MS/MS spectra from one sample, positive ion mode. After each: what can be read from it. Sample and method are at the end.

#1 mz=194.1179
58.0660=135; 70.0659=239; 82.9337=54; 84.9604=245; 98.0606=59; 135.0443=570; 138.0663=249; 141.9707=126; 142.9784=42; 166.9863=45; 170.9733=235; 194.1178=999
Likely formula C11H15NO2 ([M+H]+, ion C11H16NO2+). Retention 1.1 min.
Structure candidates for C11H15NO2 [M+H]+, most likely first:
9% 1,3-Benzodioxolylbutanamine, CCC(N)Cc1ccc2c(c1)OCO2
5% CCC(N)Cc1ccc2cc1OCO2
4% CNC(C)Cc1cccc(C(=O)O)c1 (in silico)
82% not listed
Assigned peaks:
m/z 194.1178 C11H16NO2+ (precursor)
m/z 135.0443 C8H7O2+ (loss of C3H9N)
m/z 98.0606 C5H8NO+ (loss of C6H8O)
m/z 70.0659 C4H8N+ (loss of C7H8O2)
m/z 58.0660 C3H8N+ (loss of C8H8O2)

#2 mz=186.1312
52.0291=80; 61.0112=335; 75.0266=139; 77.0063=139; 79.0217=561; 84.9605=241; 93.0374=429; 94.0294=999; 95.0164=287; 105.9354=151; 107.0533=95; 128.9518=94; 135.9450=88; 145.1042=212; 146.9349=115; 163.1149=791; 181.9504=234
Not annotated. Retention 1.7 min.

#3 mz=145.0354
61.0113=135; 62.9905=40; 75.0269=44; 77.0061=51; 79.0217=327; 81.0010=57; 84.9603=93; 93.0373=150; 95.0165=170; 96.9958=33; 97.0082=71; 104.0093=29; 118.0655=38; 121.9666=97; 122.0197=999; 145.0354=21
No confident match or formula. Retention 2.1 min.

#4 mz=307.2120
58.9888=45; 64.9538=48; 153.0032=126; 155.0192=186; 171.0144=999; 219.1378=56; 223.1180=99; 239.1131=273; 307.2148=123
Unassigned. Retention 2.1 min.

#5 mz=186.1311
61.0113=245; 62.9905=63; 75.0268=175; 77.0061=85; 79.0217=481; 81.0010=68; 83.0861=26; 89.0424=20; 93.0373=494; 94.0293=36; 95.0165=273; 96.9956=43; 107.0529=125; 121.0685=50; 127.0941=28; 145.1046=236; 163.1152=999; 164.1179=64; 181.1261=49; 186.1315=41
Unknown. Retention 2.2 min.

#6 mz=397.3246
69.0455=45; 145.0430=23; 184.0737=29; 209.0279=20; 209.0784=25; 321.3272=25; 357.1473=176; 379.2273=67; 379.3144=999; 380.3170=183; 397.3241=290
Unassigned. Retention 2.4 min.

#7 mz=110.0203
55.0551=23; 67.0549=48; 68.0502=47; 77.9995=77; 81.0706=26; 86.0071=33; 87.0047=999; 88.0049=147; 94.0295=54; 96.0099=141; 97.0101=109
Unassigned. Retention 2.6 min.

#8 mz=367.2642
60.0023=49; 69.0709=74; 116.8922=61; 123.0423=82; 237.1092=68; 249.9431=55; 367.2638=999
No confident match or formula. Retention 2.7 min.

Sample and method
Acquired on: Q Exactive
Study design: Serum from mice infected with LCMV was profiled by untargeted LC-MS/MS using an extraction protocol with a No Phree kit.
Run type: blank
Method: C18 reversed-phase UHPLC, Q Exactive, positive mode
Title: Lab Serum Samples - No Phree Kit 020520
Tags: mouse, serum
